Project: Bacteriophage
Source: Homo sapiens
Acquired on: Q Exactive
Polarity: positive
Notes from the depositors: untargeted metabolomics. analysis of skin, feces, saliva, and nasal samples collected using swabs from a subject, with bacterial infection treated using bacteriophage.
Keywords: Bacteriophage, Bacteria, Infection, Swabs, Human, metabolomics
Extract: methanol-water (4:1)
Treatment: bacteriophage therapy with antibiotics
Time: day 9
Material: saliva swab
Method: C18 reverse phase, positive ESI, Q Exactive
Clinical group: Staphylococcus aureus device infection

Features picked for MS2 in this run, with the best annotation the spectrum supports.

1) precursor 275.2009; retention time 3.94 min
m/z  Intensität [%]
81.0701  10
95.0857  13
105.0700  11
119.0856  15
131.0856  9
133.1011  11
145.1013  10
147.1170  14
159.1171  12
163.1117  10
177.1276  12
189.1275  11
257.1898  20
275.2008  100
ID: The ion is C18H27O2+.
Peak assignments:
81.0701: C6H9+
95.0857: C7H11+
105.0700: C8H9+
119.0856: C9H11+
131.0856: C10H11+
133.1011: C10H13+
145.1013: C11H13+
147.1170: C11H15+
159.1171: C12H15+
163.1117: C11H15O+
177.1276: C12H17O+ (C6H10O lost)
189.1275: C13H17O+ (C5H10O lost)
257.1898: C18H25O+ (H2O lost)
275.2008: C18H27O2+ precursor

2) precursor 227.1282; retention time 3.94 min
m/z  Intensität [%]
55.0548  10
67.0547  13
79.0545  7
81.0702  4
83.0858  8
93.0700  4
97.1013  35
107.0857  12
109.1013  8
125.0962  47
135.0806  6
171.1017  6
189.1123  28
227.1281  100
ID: The ion is C12H19O4+.
Peak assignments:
55.0548: C4H7+
67.0547: C5H7+
79.0545: C6H7+
81.0702: C6H9+
83.0858: C6H11+
93.0700: C7H9+
97.1013: C7H13+
107.0857: C8H11+
109.1013: C8H13+
125.0962: C8H13O+
135.0806: C9H11O+ (C3H8O3 lost)
171.1017: C9H15O3+ (C3H4O lost)
189.1123: C9H17O4+ (C3H2 lost)
227.1281: C12H19O4+ precursor

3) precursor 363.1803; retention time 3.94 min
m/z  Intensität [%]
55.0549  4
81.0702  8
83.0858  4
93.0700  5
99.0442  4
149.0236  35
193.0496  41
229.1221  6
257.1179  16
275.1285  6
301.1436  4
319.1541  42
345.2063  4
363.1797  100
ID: The ion is C20H27O6+.
Peak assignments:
55.0549: C4H7+
81.0702: C6H9+
83.0858: C6H11+
93.0700: C7H9+
99.0442: C5H7O2+
149.0236: C8H5O3+
193.0496: C10H9O4+
229.1221: C15H17O2+
257.1179: C16H17O3+
275.1285: C16H19O4+ (C4H8O2 lost)
301.1436: C18H21O4+ (C2H6O2 lost)
319.1541: C18H23O5+ (C2H4O lost)
363.1797: C20H27O6+ precursor

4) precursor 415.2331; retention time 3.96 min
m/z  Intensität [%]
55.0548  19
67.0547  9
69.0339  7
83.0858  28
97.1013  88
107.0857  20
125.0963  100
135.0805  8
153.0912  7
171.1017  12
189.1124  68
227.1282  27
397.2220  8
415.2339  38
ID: The ion is C21H35O8+.
Peak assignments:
55.0548: C4H7+
67.0547: C5H7+
69.0339: C4H5O+
83.0858: C6H11+
97.1013: C7H13+
107.0857: C8H11+
125.0963: C8H13O+
135.0805: C9H11O+
153.0912: C9H13O2+
171.1017: C9H15O3+
189.1124: C9H17O4+
227.1282: C12H19O4+
397.2220: C21H33O7+ (H2O lost)
415.2339: C21H35O8+ precursor

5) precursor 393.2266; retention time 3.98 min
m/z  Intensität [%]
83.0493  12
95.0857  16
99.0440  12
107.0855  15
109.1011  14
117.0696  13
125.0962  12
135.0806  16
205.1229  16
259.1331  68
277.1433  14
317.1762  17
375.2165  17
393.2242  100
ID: Unassigned.

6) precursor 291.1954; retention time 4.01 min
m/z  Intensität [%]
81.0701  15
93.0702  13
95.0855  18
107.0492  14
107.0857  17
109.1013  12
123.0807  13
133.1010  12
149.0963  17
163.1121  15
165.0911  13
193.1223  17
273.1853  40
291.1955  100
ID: The ion is C18H27O3+.
Peak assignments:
81.0701: C6H9+
93.0702: C7H9+
95.0855: C7H11+
107.0492: C7H7O+
107.0857: C8H11+
109.1013: C8H13+
123.0807: C8H11O+
133.1010: C10H13+
149.0963: C10H13O+
163.1121: C11H15O+
165.0911: C10H13O2+
193.1223: C12H17O2+ (C6H10O lost)
273.1853: C18H25O2+ (H2O lost)
291.1955: C18H27O3+ precursor

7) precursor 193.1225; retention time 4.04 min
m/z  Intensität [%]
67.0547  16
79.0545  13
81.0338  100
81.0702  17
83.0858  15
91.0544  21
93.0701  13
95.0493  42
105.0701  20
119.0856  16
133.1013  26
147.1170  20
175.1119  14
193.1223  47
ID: The ion is C12H17O2+.
Peak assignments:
67.0547: C5H7+
79.0545: C6H7+
81.0338: C5H5O+
81.0702: C6H9+
83.0858: C6H11+
91.0544: C7H7+
93.0701: C7H9+
95.0493: C6H7O+ (C6H10O lost)
105.0701: C8H9+ (C4H8O2 lost)
119.0856: C9H11+ (C3H6O2 lost)
133.1013: C10H13+ (C2H4O2 lost)
147.1170: C11H15+ (CH2O2 lost)
175.1119: C12H15O+ (H2O lost)
193.1223: C12H17O2+ precursor

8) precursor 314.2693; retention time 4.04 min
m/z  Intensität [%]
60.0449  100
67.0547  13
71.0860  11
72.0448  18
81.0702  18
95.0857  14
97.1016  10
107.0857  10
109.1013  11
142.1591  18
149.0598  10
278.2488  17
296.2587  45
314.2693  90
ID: The ion is C18H36NO3+.
Peak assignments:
60.0449: C2H6NO+
67.0547: C5H7+
71.0860: C5H11+
72.0448: C3H6NO+
81.0702: C6H9+
95.0857: C7H11+
97.1016: C7H13+
107.0857: C8H11+
109.1013: C8H13+
142.1591: C9H20N+
278.2488: C18H32NO+ (2 H2O lost)
296.2587: C18H34NO2+ (H2O lost)
314.2693: C18H36NO3+ precursor

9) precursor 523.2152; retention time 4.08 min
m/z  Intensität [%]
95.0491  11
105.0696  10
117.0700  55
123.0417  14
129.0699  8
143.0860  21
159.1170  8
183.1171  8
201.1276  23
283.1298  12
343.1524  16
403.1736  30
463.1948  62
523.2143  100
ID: C24H36NaO11+; most likely C24H36O11 as [M+Na]+. No structure assigned.
Peak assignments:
95.0491: C6H7O+
105.0696: C8H9+
117.0700: C9H9+
123.0417: C5H8NaO2+
129.0699: C10H9+
143.0860: C11H11+
159.1170: C12H15+
183.1171: C14H15+
201.1276: C14H17O+
283.1298: C16H20NaO3+
343.1524: C18H24NaO5+
403.1736: C20H28NaO7+
463.1948: C22H32NaO9+ (C2H4O2 lost)
523.2143: C24H36NaO11+ precursor

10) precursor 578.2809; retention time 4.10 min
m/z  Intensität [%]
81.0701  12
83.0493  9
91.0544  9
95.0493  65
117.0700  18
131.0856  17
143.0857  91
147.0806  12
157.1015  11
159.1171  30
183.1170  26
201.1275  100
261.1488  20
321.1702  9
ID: C26H44NO13+; most likely C26H40O13 as [M+NH4]+. No structure assigned.
Peak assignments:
81.0701: C6H9+
83.0493: C5H7O+
91.0544: C7H7+
95.0493: C6H7O+
117.0700: C9H9+
131.0856: C10H11+
143.0857: C11H11+
147.0806: C10H11O+
157.1015: C12H13+
159.1171: C12H15+
183.1170: C14H15+
201.1275: C14H17O+
261.1488: C16H21O3+
321.1702: C18H25O5+

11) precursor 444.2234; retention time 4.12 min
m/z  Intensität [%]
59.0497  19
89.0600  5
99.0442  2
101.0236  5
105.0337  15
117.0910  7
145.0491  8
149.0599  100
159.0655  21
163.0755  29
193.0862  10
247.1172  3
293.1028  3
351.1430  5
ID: C21H34NO9+; most likely C21H30O9 as [M+NH4]+. No structure assigned.
Peak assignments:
59.0497: C3H7O+
89.0600: C4H9O2+
101.0236: C4H5O3+
105.0337: C7H5O+
117.0910: C6H13O2+
145.0491: C6H9O4+
149.0599: C9H9O2+
159.0655: C7H11O4+
163.0755: C10H11O2+
193.0862: C11H13O3+
351.1430: C18H23O7+ (C3H11NO2 lost)

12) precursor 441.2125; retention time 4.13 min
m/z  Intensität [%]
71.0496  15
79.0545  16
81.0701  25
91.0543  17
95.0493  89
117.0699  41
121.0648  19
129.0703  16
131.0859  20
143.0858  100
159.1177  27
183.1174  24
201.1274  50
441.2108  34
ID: C22H33O9+; most likely C22H32O9 as [M+H]+. No structure assigned.
Peak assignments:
71.0496: C4H7O+
79.0545: C6H7+
81.0701: C6H9+
91.0543: C7H7+
95.0493: C6H7O+
117.0699: C9H9+
121.0648: C8H9O+
129.0703: C10H9+
131.0859: C10H11+
143.0858: C11H11+
159.1177: C12H15+
183.1174: C14H15+
201.1274: C14H17O+
441.2108: C22H33O9+ precursor

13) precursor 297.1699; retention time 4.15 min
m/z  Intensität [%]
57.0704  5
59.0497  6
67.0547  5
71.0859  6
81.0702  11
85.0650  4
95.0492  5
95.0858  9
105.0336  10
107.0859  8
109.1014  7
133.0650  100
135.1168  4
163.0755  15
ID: The ion is C16H25O5+.
Peak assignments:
57.0704: C4H9+
59.0497: C3H7O+
67.0547: C5H7+
71.0859: C5H11+
81.0702: C6H9+
85.0650: C5H9O+
95.0492: C6H7O+
95.0858: C7H11+
105.0336: C7H5O+
107.0859: C8H11+
109.1014: C8H13+
133.0650: C9H9O+
135.1168: C10H15+
163.0755: C10H11O2+

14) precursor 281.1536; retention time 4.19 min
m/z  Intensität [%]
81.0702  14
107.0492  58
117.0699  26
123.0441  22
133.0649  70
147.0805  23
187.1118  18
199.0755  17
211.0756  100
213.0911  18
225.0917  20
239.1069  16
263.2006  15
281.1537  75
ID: Tentative composition C19H21O2+.
Peak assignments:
81.0702: C6H9+
107.0492: C7H7O+
117.0699: C9H9+
123.0441: C7H7O2+
133.0649: C9H9O+
147.0805: C10H11O+
187.1118: C13H15O+ (C6H6O lost)
199.0755: C13H11O2+ (C6H10 lost)
211.0756: C14H11O2+ (C5H10 lost)
213.0911: C14H13O2+ (C5H8 lost)
225.0917: C15H13O2+ (C4H8 lost)
239.1069: C16H15O2+ (C3H6 lost)
281.1537: C19H21O2+ precursor

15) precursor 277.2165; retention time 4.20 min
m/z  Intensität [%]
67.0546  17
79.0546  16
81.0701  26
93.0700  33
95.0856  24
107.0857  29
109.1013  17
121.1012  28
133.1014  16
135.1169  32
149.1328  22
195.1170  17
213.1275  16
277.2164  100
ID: The ion is C18H29O2+.
Peak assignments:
67.0546: C5H7+
79.0546: C6H7+
81.0701: C6H9+
93.0700: C7H9+
95.0856: C7H11+
107.0857: C8H11+
109.1013: C8H13+
121.1012: C9H13+
133.1014: C10H13+
135.1169: C10H15+
149.1328: C11H17+
277.2164: C18H29O2+ precursor

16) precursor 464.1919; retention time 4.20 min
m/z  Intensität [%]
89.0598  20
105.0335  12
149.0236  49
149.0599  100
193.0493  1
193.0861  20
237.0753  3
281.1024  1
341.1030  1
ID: C23H30NO9+; most likely C23H26O9 as [M+NH4]+. No structure assigned.
Peak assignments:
89.0598: C4H9O2+
105.0335: C7H5O+
149.0236: C8H5O3+
149.0599: C9H9O2+
193.0861: C11H13O3+
Candidates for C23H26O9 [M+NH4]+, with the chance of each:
O=C(OCCOCCOC(=O)c1ccccc1C(=O)OCCOCCO)c1ccccc1 (in silico): 0.23
something else: 0.77

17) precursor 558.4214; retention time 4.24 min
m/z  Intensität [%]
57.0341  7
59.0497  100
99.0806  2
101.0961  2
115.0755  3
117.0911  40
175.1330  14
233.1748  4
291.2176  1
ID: PPG (9), CC(O)COC(C)COC(C)COC(C)COC(C)COC(C)COC(C)COC(C)COC(C)CO; C27H56O10, [M+NH4]+. No standard was run. Likely class: Organooxygen compounds.
Peak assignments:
57.0341: C3H5O+
59.0497: C3H7O+
117.0911: C6H13O2+
175.1330: C9H19O3+
Candidates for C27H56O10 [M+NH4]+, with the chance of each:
PPG (9), CC(O)COC(C)COC(C)COC(C)COC(C)COC(C)COC(C)COC(C)COC(C)CO: 0.97
something else: 0.03

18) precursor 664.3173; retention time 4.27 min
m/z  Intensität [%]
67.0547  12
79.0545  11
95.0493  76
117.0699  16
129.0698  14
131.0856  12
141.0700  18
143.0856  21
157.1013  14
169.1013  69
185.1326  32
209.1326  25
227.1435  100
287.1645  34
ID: C30H50NO15+; most likely C30H46O15 as [M+NH4]+. No structure assigned.
Peak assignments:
67.0547: C5H7+
79.0545: C6H7+
95.0493: C6H7O+
117.0699: C9H9+
129.0698: C10H9+
131.0856: C10H11+
141.0700: C11H9+
143.0856: C11H11+
157.1013: C12H13+
169.1013: C13H13+
185.1326: C14H17+
209.1326: C16H17+
227.1435: C16H19O+
287.1645: C18H23O3+

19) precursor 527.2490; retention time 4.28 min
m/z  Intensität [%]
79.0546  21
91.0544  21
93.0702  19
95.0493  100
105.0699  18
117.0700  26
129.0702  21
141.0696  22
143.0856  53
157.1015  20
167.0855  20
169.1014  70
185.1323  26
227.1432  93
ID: C26H39O11+; most likely C26H38O11 as [M+H]+. No structure assigned.
Peak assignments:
79.0546: C6H7+
91.0544: C7H7+
93.0702: C7H9+
95.0493: C6H7O+
105.0699: C8H9+
117.0700: C9H9+
129.0702: C10H9+
141.0696: C11H9+
143.0856: C11H11+
157.1015: C12H13+
167.0855: C13H11+
169.1014: C13H13+
185.1323: C14H17+
227.1432: C16H19O+

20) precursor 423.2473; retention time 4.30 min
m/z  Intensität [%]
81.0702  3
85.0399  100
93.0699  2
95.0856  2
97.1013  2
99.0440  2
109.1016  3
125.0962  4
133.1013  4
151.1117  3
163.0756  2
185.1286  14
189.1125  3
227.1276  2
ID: No annotation.

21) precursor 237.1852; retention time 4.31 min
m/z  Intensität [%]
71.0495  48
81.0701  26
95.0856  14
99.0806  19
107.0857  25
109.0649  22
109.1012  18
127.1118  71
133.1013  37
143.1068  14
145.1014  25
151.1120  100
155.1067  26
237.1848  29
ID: The ion is C15H25O2+.
Peak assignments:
71.0495: C4H7O+
81.0701: C6H9+
95.0856: C7H11+
99.0806: C6H11O+
107.0857: C8H11+
109.0649: C7H9O+
109.1012: C8H13+
127.1118: C8H15O+
133.1013: C10H13+
143.1068: C8H15O2+ (C7H10 lost)
151.1120: C10H15O+ (C5H10O lost)
155.1067: C9H15O2+ (C6H10 lost)
237.1848: C15H25O2+ precursor

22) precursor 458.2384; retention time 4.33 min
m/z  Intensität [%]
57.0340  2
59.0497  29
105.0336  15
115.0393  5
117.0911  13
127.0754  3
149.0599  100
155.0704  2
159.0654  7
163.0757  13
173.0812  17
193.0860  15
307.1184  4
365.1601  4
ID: C22H36NO9+; most likely C22H32O9 as [M+NH4]+. No structure assigned.
Peak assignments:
59.0497: C3H7O+
105.0336: C7H5O+
115.0393: C5H7O3+
117.0911: C6H13O2+
149.0599: C9H9O2+
159.0654: C7H11O4+
163.0757: C10H11O2+
173.0812: C8H13O4+
193.0860: C11H13O3+

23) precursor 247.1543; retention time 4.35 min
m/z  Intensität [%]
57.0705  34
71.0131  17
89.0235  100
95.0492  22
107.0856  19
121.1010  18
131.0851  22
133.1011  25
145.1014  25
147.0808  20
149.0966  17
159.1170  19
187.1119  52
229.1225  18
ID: C12H23O5+; most likely C12H22O5 as [M+H]+. No structure assigned.
Peak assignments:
57.0705: C4H9+
71.0131: C3H3O2+
89.0235: C3H5O3+
95.0492: C6H7O+
107.0856: C8H11+
121.1010: C9H13+
131.0851: C10H11+
133.1011: C10H13+
145.1014: C11H13+
147.0808: C10H11O+
149.0966: C10H13O+ (C2H10O4 lost)
Candidates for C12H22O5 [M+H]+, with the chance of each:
dibutyl (s)-malate, CCCCOC(=O)CC(O)C(=O)OCCCC: 0.23
something else: 0.77

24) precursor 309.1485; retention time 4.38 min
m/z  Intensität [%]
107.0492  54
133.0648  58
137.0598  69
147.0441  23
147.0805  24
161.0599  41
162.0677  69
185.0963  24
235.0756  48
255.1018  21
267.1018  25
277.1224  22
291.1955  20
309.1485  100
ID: The ion is C20H21O3+.
Peak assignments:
107.0492: C7H7O+
133.0648: C9H9O+
137.0598: C8H9O2+
147.0441: C9H7O2+
147.0805: C10H11O+
161.0599: C10H9O2+
162.0677: C10H10O2+•
185.0963: C13H13O+
235.0756: C16H11O2+ (C4H10O lost)
255.1018: C16H15O3+ (C4H6 lost)
267.1018: C17H15O3+ (C3H6 lost)
277.1224: C19H17O2+ (CH4O lost)
309.1485: C20H21O3+ precursor

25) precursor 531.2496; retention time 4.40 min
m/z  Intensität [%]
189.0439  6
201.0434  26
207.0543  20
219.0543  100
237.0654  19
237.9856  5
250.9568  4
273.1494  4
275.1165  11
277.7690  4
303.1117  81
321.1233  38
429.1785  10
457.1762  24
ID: Not annotated.

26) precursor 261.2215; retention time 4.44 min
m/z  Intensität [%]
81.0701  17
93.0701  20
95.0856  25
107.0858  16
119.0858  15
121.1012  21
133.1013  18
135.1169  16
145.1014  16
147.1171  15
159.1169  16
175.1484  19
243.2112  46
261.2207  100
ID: The ion is C18H29O+. Likely class: Fatty Acyls.
Peak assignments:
81.0701: C6H9+
93.0701: C7H9+
95.0856: C7H11+
107.0858: C8H11+
119.0858: C9H11+
121.1012: C9H13+
133.1013: C10H13+
135.1169: C10H15+
145.1014: C11H13+
147.1171: C11H15+
159.1169: C12H15+
175.1484: C13H19+ (C5H10O lost)
243.2112: C18H27+ (H2O lost)
261.2207: C18H29O+ precursor

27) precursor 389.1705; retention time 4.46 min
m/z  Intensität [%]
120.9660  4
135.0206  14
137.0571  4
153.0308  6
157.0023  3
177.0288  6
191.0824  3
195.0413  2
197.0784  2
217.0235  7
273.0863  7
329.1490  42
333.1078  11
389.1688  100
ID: C16H31NaO7P+; most likely C16H31O7P as [M+Na]+. No structure assigned.
Peak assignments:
137.0571: C6H10NaO2+
157.0023: C4H7NaO3P+
177.0288: C4H11NaO4P+
197.0784: C8H14NaO4+
217.0235: C6H11NaO5P+
273.0863: C10H19NaO5P+
329.1490: C14H27NaO5P+ (C2H4O2 lost)
333.1078: C12H23NaO7P+ (C4H8 lost)
389.1688: C16H31NaO7P+ precursor

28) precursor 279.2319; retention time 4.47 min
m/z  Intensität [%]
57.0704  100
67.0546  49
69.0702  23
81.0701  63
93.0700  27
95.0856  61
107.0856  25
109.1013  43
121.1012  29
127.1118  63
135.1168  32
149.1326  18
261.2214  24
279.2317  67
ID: The ion is C18H31O2+.
Peak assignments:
57.0704: C4H9+
67.0546: C5H7+
69.0702: C5H9+
81.0701: C6H9+
93.0700: C7H9+
95.0856: C7H11+
107.0856: C8H11+
109.1013: C8H13+
121.1012: C9H13+
127.1118: C8H15O+
135.1168: C10H15+
149.1326: C11H17+
261.2214: C18H29O+ (H2O lost)
279.2317: C18H31O2+ precursor

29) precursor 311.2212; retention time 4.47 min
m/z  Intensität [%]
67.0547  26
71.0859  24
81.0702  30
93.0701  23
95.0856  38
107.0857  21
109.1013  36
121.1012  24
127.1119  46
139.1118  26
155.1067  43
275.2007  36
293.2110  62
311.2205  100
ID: The ion is C18H31O4+.
Peak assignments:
67.0547: C5H7+
71.0859: C5H11+
81.0702: C6H9+
93.0701: C7H9+
95.0856: C7H11+
107.0857: C8H11+
109.1013: C8H13+
121.1012: C9H13+
127.1119: C8H15O+
139.1118: C9H15O+
155.1067: C9H15O2+
275.2007: C18H27O2+ (2 H2O lost)
293.2110: C18H29O3+ (H2O lost)
311.2205: C18H31O4+ precursor

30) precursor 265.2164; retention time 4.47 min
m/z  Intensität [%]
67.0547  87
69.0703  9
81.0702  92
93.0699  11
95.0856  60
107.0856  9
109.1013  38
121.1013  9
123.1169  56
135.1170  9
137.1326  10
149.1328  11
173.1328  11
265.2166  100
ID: The ion is C17H29O2+.
Peak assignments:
67.0547: C5H7+
69.0703: C5H9+
81.0702: C6H9+
93.0699: C7H9+
95.0856: C7H11+
107.0856: C8H11+
109.1013: C8H13+
121.1013: C9H13+
123.1169: C9H15+
135.1170: C10H15+
137.1326: C10H17+
149.1328: C11H17+
265.2166: C17H29O2+ precursor

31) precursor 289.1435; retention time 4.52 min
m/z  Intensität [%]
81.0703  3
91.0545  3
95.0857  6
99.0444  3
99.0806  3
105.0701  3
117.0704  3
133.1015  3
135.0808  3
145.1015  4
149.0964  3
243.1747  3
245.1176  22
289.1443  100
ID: The ion is C17H21O4+.
Peak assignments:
81.0703: C6H9+
91.0545: C7H7+
95.0857: C7H11+
99.0444: C5H7O2+
99.0806: C6H11O+
105.0701: C8H9+
117.0704: C9H9+
133.1015: C10H13+
135.0808: C9H11O+
145.1015: C11H13+
149.0964: C10H13O+
245.1176: C15H17O3+ (C2H4O lost)
289.1443: C17H21O4+ precursor

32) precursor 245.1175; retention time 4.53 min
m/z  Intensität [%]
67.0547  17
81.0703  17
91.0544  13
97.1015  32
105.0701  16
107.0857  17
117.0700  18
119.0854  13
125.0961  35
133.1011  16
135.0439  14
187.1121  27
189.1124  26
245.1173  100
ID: The ion is C15H17O3+. Co-elutes with 31, which gives this ion as a fragment: possibly formed in the source.
Peak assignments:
67.0547: C5H7+
81.0703: C6H9+
91.0544: C7H7+
97.1015: C7H13+
105.0701: C8H9+
107.0857: C8H11+
117.0700: C9H9+
119.0854: C9H11+
125.0961: C8H13O+
133.1011: C10H13+
135.0439: C8H7O2+
187.1121: C13H15O+ (C2H2O2 lost)
245.1173: C15H17O3+ precursor

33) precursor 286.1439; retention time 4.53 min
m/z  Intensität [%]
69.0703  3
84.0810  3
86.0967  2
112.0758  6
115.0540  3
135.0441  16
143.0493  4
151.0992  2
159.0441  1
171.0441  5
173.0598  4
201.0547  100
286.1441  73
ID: Piperine, C17H19NO3, [M+H]+, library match (level 2). SMILES O=C(C=CC=Cc1ccc2c(c1)OCO2)N1CCCCC1.
Peak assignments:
69.0703: C5H9+
84.0810: C5H10N+ tetrahydropyridinium (piperidine type)
86.0967: C5H12N+ (*N1CCCCC1)
112.0758: C6H10NO+ (*C(=O)N1CCCCC1)
115.0540: C9H7+
135.0441: C8H7O2+
143.0493: C10H7O+
159.0441: C10H7O2+
171.0441: C11H7O2+
173.0598: C11H9O2+ (*C=CC=Cc1ccc2c(c1)OCO2)
201.0547: C12H9O3+ (*C(=O)C=CC=Cc1ccc2c(c1)OCO2)
286.1441: C17H20NO3+ precursor
